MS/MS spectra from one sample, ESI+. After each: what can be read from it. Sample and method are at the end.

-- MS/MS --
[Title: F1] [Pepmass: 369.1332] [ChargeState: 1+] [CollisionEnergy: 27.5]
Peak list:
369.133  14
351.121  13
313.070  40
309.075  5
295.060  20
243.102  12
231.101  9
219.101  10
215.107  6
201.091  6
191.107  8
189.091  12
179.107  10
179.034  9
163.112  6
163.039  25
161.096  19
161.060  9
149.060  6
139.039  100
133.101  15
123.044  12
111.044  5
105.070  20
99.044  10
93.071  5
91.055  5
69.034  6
The ion is C21H21O6+. (p = 0.99).
Annotated peaks: 369.133 = C21H21O6+ precursor; 313.070 = C17H13O6+ (C4H8 lost); 295.060 = C17H11O5+ (C4H10O lost); 243.102 = C15H15O3+ (C6H6O3 lost); 219.101 = C13H15O3+ (C8H6O3 lost); 215.107 = C14H15O2+ (C7H6O4 lost); 201.091 = C13H13O2+ (C8H8O4 lost); 191.107 = C12H15O2+ (C9H6O4 lost); 189.091 = C12H13O2+ (C9H8O4 lost); 179.107 = C11H15O2+ (C10H6O4 lost); 179.034 = C9H7O4+ (C12H14O2 lost); 163.112 = C11H15O+; 163.039 = C9H7O3+; 161.096 = C11H13O+; 161.060 = C10H9O2+; 149.060 = C9H9O2+; 139.039 = C7H7O3+; 133.101 = C10H13+; 123.044 = C7H7O2+; 111.044 = C6H7O2+; 105.070 = C8H9+; 99.044 = C5H7O2+; 93.071 = C7H9+; 91.055 = C7H7+; 69.034 = C4H5O+

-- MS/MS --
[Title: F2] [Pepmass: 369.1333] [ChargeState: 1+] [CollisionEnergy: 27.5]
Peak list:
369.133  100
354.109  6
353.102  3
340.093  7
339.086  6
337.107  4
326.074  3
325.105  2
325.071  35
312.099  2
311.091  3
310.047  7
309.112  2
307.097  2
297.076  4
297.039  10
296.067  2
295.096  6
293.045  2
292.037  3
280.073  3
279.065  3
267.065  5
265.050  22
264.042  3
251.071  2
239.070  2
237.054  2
Best ion formula, uncertain: C21H21O6+. (p = 0.71).
Annotated peaks: 369.133 = C21H21O6+ precursor; 354.109 = C20H18O6+•; 353.102 = C20H17O6+ (CH4 lost); 339.086 = C19H15O6+ (C2H6 lost); 337.107 = C20H17O5+ (CH4O lost); 325.071 = C18H13O6+ (C3H8 lost); 311.091 = C18H15O5+ (C3H6O lost); 309.112 = C19H17O4+ (C2H4O2 lost); 307.097 = C19H15O4+ (C2H6O2 lost); 297.076 = C17H13O5+ (C4H8O lost); 297.039 = C16H9O6+ (C5H12 lost); 279.065 = C17H11O4+ (C4H10O2 lost); 267.065 = C16H11O4+ (C5H10O2 lost); 265.050 = C16H9O4+ (C5H12O2 lost); 251.071 = C16H11O3+ (C5H10O3 lost); 239.070 = C15H11O3+ (C6H10O3 lost); 237.054 = C15H9O3+ (C6H12O3 lost)

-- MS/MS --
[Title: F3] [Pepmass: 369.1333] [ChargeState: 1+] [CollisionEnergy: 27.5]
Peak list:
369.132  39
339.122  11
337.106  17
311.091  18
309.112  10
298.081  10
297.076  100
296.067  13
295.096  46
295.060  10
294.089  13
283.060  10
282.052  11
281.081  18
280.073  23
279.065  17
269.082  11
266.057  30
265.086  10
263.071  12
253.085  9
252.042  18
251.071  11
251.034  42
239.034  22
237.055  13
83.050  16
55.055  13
The ion is C21H21O6+. (p = 0.92).
Annotated peaks: 369.132 = C21H21O6+ precursor; 311.091 = C18H15O5+ (C3H6O lost); 309.112 = C19H17O4+ (C2H4O2 lost); 297.076 = C17H13O5+ (C4H8O lost); 296.067 = C17H12O5+•; 295.096 = C18H15O4+ (C3H6O2 lost); 295.060 = C17H11O5+ (C4H10O lost); 294.089 = C18H14O4+•; 283.060 = C16H11O5+ (C5H10O lost); 282.052 = C16H10O5+•; 281.081 = C17H13O4+ (C4H8O2 lost); 280.073 = C17H12O4+•; 279.065 = C17H11O4+ (C4H10O2 lost); 269.082 = C16H13O4+ (C5H8O2 lost); 266.057 = C16H10O4+•; 265.086 = C17H13O3+ (C4H8O3 lost); 263.071 = C17H11O3+ (C4H10O3 lost); 252.042 = C15H8O4+•; 251.071 = C16H11O3+ (C5H10O3 lost); 237.055 = C15H9O3+ (C6H12O3 lost); 83.050 = C5H7O+; 55.055 = C4H7+

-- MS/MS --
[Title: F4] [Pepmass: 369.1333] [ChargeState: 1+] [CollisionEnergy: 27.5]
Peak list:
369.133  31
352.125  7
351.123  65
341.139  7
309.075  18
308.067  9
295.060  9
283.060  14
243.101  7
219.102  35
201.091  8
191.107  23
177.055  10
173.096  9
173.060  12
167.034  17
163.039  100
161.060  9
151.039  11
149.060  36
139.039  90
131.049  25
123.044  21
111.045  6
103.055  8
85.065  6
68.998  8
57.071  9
The ion is C21H21O6+. (p = 0.99).
Annotated peaks: 369.133 = C21H21O6+ precursor; 351.123 = C21H19O5+ (H2O lost); 341.139 = C20H21O5+ (CO lost); 295.060 = C17H11O5+ (C4H10O lost); 283.060 = C16H11O5+ (C5H10O lost); 219.102 = C13H15O3+ (C8H6O3 lost); 201.091 = C13H13O2+ (C8H8O4 lost); 191.107 = C12H15O2+ (C9H6O4 lost); 177.055 = C10H9O3+ (C11H12O3 lost); 173.096 = C12H13O+ (C9H8O5 lost); 173.060 = C11H9O2+ (C10H12O4 lost); 167.034 = C8H7O4+; 163.039 = C9H7O3+; 161.060 = C10H9O2+; 151.039 = C8H7O3+; 149.060 = C9H9O2+; 139.039 = C7H7O3+; 131.049 = C9H7O+; 123.044 = C7H7O2+; 111.045 = C6H7O2+; 103.055 = C8H7+; 85.065 = C5H9O+; 68.998 = C3HO2+; 57.071 = C4H9+

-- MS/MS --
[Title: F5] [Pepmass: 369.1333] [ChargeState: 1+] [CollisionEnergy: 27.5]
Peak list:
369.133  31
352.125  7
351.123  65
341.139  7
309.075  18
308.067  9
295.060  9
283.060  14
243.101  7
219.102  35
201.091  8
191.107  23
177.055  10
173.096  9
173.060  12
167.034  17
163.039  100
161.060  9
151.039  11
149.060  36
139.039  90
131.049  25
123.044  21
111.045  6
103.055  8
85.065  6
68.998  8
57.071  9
The ion is C21H21O6+. (p = 0.99).
Annotated peaks: 369.133 = C21H21O6+ precursor; 351.123 = C21H19O5+ (H2O lost); 341.139 = C20H21O5+ (CO lost); 295.060 = C17H11O5+ (C4H10O lost); 283.060 = C16H11O5+ (C5H10O lost); 219.102 = C13H15O3+ (C8H6O3 lost); 201.091 = C13H13O2+ (C8H8O4 lost); 191.107 = C12H15O2+ (C9H6O4 lost); 177.055 = C10H9O3+ (C11H12O3 lost); 173.096 = C12H13O+ (C9H8O5 lost); 173.060 = C11H9O2+ (C10H12O4 lost); 167.034 = C8H7O4+; 163.039 = C9H7O3+; 161.060 = C10H9O2+; 151.039 = C8H7O3+; 149.060 = C9H9O2+; 139.039 = C7H7O3+; 131.049 = C9H7O+; 123.044 = C7H7O2+; 111.045 = C6H7O2+; 103.055 = C8H7+; 85.065 = C5H9O+; 68.998 = C3HO2+; 57.071 = C4H9+

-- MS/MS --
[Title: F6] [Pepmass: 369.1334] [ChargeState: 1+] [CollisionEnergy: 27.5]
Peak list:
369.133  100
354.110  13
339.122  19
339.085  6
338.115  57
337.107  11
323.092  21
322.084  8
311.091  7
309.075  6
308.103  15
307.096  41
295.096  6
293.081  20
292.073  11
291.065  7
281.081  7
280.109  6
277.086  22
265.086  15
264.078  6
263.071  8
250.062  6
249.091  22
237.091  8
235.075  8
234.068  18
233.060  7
The ion is C21H21O6+. (p = 0.91).
Annotated peaks: 369.133 = C21H21O6+ precursor; 354.110 = C20H18O6+•; 338.115 = C20H18O5+•; 337.107 = C20H17O5+ (CH4O lost); 323.092 = C19H15O5+ (C2H6O lost); 322.084 = C19H14O5+•; 311.091 = C18H15O5+ (C3H6O lost); 309.075 = C18H13O5+ (C3H8O lost); 295.096 = C18H15O4+ (C3H6O2 lost); 293.081 = C18H13O4+ (C3H8O2 lost); 292.073 = C18H12O4+•; 291.065 = C18H11O4+ (C3H10O2 lost); 281.081 = C17H13O4+ (C4H8O2 lost); 280.109 = C18H16O3+•; 277.086 = C18H13O3+ (C3H8O3 lost); 265.086 = C17H13O3+ (C4H8O3 lost); 264.078 = C17H12O3+•; 263.071 = C17H11O3+ (C4H10O3 lost); 250.062 = C16H10O3+•; 249.091 = C17H13O2+ (C4H8O4 lost); 237.091 = C16H13O2+ (C5H8O4 lost); 235.075 = C16H11O2+ (C5H10O4 lost); 234.068 = C16H10O2+•; 233.060 = C16H9O2+ (C5H12O4 lost)

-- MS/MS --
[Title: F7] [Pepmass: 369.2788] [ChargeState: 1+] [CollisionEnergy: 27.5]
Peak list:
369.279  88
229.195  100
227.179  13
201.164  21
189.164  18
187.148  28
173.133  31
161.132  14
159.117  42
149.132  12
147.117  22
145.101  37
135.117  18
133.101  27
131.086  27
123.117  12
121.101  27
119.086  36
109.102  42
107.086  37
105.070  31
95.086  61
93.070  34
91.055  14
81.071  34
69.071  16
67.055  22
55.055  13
The ion is C25H37O2+. Likely class: Prenol lipids. (p = 1.00).
Annotated peaks: 369.279 = C25H37O2+ precursor; 229.195 = C17H25+ (C8H12O2 lost); 227.179 = C17H23+ (C8H14O2 lost); 201.164 = C15H21+ (C10H16O2 lost); 189.164 = C14H21+ (C11H16O2 lost); 187.148 = C14H19+ (C11H18O2 lost); 173.133 = C13H17+ (C12H20O2 lost); 161.132 = C12H17+; 159.117 = C12H15+; 149.132 = C11H17+; 147.117 = C11H15+; 145.101 = C11H13+; 135.117 = C10H15+; 133.101 = C10H13+; 131.086 = C10H11+; 123.117 = C9H15+; 121.101 = C9H13+; 119.086 = C9H11+; 109.102 = C8H13+; 107.086 = C8H11+; 105.070 = C8H9+; 95.086 = C7H11+; 93.070 = C7H9+; 91.055 = C7H7+; 81.071 = C6H9+; 69.071 = C5H9+; 67.055 = C5H7+; 55.055 = C4H7+

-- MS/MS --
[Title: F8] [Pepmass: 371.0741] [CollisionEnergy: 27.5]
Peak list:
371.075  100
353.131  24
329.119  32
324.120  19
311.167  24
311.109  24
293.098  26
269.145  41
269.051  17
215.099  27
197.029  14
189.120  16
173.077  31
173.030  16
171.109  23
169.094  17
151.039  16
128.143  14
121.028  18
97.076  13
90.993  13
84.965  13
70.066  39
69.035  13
No confident match or formula.

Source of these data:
Organism listed for the study: Schisandra chinensis
MS platform: Q Exactive
Study: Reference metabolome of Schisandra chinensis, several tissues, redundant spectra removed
